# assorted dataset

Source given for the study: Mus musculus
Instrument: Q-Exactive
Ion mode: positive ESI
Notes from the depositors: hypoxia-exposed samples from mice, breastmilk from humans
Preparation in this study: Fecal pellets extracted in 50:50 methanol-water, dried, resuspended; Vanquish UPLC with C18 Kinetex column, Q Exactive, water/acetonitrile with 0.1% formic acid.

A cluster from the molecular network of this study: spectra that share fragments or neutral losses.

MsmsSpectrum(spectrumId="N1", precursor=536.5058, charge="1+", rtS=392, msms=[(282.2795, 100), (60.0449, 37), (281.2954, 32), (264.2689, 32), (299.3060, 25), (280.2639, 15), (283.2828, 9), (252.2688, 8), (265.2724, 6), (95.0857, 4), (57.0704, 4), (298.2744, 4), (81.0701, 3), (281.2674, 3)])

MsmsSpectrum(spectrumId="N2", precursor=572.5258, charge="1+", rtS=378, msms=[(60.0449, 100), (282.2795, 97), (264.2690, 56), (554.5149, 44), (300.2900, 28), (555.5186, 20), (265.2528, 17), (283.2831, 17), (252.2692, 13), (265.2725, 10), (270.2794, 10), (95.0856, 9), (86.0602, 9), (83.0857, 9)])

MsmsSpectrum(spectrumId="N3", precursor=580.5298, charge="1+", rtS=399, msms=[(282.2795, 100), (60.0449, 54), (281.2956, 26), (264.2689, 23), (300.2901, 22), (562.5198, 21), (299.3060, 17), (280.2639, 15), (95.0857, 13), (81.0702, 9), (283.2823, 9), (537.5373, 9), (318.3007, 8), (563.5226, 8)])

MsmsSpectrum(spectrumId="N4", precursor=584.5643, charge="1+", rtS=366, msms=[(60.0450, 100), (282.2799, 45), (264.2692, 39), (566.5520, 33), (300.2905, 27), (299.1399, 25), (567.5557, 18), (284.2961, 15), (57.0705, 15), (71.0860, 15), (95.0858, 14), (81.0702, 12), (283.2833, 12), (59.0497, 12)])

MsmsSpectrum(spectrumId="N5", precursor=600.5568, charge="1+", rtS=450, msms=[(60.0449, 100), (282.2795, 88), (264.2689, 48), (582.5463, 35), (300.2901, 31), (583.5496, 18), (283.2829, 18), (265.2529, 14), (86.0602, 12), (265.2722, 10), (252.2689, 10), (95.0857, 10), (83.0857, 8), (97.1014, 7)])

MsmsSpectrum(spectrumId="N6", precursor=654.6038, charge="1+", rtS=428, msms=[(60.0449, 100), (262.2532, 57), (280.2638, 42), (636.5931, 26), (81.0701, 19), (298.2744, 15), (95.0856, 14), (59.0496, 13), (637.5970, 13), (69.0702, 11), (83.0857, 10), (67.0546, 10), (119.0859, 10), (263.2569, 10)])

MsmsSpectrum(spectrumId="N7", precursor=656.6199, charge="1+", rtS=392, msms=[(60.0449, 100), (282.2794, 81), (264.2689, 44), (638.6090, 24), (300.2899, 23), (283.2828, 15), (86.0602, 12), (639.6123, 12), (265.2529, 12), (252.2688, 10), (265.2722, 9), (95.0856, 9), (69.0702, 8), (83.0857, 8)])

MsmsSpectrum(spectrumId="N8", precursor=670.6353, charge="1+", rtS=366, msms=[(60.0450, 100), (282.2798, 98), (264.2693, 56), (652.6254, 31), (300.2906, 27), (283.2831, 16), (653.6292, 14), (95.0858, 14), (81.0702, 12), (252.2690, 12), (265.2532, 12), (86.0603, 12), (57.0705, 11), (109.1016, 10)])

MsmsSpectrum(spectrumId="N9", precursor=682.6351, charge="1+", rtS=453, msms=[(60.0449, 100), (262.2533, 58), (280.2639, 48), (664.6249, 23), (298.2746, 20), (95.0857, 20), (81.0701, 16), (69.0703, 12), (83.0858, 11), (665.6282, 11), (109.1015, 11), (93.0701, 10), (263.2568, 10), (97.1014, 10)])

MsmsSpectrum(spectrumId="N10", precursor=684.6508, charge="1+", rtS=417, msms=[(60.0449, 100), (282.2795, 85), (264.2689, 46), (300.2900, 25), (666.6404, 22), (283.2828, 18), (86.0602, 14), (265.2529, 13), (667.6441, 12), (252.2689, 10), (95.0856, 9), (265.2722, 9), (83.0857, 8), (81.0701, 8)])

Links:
N5 vs N2: delta m/z 28.0311, +C2H4
N10 vs N2: delta m/z 112.1250, +C8H16
N8 vs N2: delta m/z 98.1095, +C7H14
N7 vs N5: delta m/z 56.0630, +C4H8
N10 vs N3: delta m/z 104.1209, +C6H16O
N7 vs N6: delta m/z 2.0161, +H2
N7 vs N4: delta m/z 72.0555, +C4H8O
N3 vs N1: delta m/z 44.0240, +C2H4O
N9 vs N6: delta m/z 28.0313, +C2H4

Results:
N2: C34H70NO5+; most likely C34H69NO5 as [M+H]+. No structure assigned. Likely class: Sphingolipids.
N5: C36H74NO5+; most likely C36H73NO5 as [M+H]+. No structure assigned.
N10: Composition C42H86NO5+; not identified further. Likely class: Sphingolipids.
N8: C41H84NO5+; most likely C41H83NO5 as [M+H]+. No structure assigned. Likely class: Sphingolipids.
N7: Composition C40H82NO5+; not identified further. Likely class: Sphingolipids.
N3: Ion formula probably C36H70NO4+. Another ion of the same compound would help confirm this.
N6: C40H80NO5+; most likely C40H79NO5 as [M+H]+. No structure assigned. Likely class: Sphingolipids.
N4: C36H74NO4+; most likely C36H73NO4 as [M+H]+. No structure assigned.
N1: [M+H]+ of Cer 18:1;O2/16:1, C34H65NO3 (rule-based lipid annotation).
N9: C42H84NO5+; most likely C42H83NO5 as [M+H]+. No structure assigned.
